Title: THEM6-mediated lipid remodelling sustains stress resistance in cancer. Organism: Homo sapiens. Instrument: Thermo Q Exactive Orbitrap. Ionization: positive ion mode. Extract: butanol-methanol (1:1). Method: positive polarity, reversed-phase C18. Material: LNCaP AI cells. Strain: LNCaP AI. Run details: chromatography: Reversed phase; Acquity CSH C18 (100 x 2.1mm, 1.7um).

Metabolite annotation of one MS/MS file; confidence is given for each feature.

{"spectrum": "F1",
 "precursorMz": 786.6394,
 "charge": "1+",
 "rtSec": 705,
 "peak_list": [[135.117, 6, "C10H15+"], [184.074, 36, "C5H15NO4P+"], [220.181, 5], [224.805, 7], [325.398, 6], [339.290, 100, "C21H39O3+"], [426.888, 6], [448.353, 25, "C24H51NO4P+"], [661.467, 7], [669.627, 6]]}
Likely formula C45H88NO7P ([M+H]+, ion C45H89NO7P+). Class: Glycerophospholipids.

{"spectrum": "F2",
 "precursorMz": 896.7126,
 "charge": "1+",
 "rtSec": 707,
 "peak_list": [[109.989, 3], [116.940, 4], [159.092, 4], [167.968, 3], [184.074, 100, "C5H15NO4P+"], [532.484, 4, "C31H67NO3P+"], [594.050, 3]]}
Level 3: PC 44:3 | C52H98NO8P | [M+H]+. Only the total of carbons and double bonds is known.

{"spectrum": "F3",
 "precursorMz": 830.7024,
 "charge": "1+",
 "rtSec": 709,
 "peak_list": [[67.044, 1], [99.096, 2], [184.073, 100, "C5H15NO4P+"], [249.310, 2], [304.251, 2], [447.702, 2], [547.962, 2]]}
ether phosphatidylcholine; PC O-40:1; C48H96NO7P; [M+H]+. Only the total of carbons and double bonds is known.

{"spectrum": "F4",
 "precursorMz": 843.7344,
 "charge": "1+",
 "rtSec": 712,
 "peak_list": [[58.921, 2], [59.062, 2], [116.906, 2], [126.974, 2], [184.073, 100, "C5H15NO4P+"], [258.304, 2], [451.426, 2], [666.647, 2]]}
Lipid: SM 44:1;O2 (C49H99N2O6P, [M+H]+). Only the total of carbons and double bonds is known.

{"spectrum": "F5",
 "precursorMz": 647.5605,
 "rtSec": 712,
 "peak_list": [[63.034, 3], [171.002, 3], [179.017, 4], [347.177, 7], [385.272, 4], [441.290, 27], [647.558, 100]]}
Unknown.

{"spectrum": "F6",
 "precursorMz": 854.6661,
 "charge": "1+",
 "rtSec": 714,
 "peak_list": [[91.979, 7], [95.086, 10, "C7H11+"], [111.963, 9], [160.855, 8], [179.894, 9], [425.399, 76, "C27H53O3+"], [684.128, 10], [713.646, 100, "C47H85O4+"]]}
phosphatidylethanolamine; PE 44:3; C49H92NO8P; [M+H]+.

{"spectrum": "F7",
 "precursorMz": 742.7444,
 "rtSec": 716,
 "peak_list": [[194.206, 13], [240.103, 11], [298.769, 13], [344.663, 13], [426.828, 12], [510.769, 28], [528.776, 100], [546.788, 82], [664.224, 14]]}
Not annotated.

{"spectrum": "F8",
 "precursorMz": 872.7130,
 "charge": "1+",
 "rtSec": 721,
 "peak_list": [[127.099, 1], [154.831, 1], [184.074, 100, "C5H15NO4P+"], [287.116, 1], [354.920, 1], [415.267, 1], [872.707, 3, "C50H99NO8P+ precursor"]]}
[M+H]+ of PC 42:1, C50H98NO8P (rule-based lipid annotation).

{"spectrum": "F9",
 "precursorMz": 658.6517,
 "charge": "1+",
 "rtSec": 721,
 "peak_list": [[53.985, 3], [78.989, 3], [99.907, 4], [248.725, 4], [252.270, 6], [258.904, 4], [259.737, 4], [260.009, 4], [264.268, 100, "C18H34N+"], [282.278, 5], [292.300, 76, "C20H38N+"], [310.311, 9, "C20H40NO+"], [407.950, 4], [443.476, 4], [494.430, 4], [541.091, 4], [658.643, 6, "C44H84NO2+ precursor"]]}
Level 3: Cer 44:2;O2 | C44H85NO3 | [M+H-H2O]+. Only the total of carbons and double bonds is known.

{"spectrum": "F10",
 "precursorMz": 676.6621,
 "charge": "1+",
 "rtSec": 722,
 "peak_list": [[135.118, 8, "C10H15+"], [264.269, 100, "C18H34N+"], [282.280, 10, "C18H36NO+"], [292.300, 84, "C20H38N+"], [310.309, 9], [590.253, 6], [626.606, 6], [640.640, 9, "C44H82NO+ (2 H2O lost)"], [658.651, 11, "C44H84NO2+ (H2O lost)"]]}
ceramide; Cer 44:2;O2; C44H85NO3; [M+H]+.

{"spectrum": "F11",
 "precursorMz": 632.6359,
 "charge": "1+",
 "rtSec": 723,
 "peak_list": [[69.088, 1], [76.018, 1], [246.832, 1], [247.138, 1], [252.269, 8, "C17H34N+"], [264.269, 100, "C18H34N+"], [282.280, 17, "C18H36NO+"], [292.300, 2], [310.376, 1], [331.293, 1], [436.786, 1], [482.043, 1], [614.621, 3], [632.633, 6, "C42H82NO2+ precursor"]]}
Cer 18:1;O2/24:0, C42H83NO3, [M+H-H2O]+; ceramide by its class-specific fragments. Double-bond positions are not determined.

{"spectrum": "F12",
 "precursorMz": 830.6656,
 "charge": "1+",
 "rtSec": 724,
 "peak_list": [[71.101, 5], [124.154, 5], [184.074, 11, "C5H15NO4P+"], [492.935, 6], [500.409, 7], [508.708, 8], [689.647, 100, "C45H85O4+"]]}
The ion is C47H93NO8P+. Class: Glycerophospholipids.
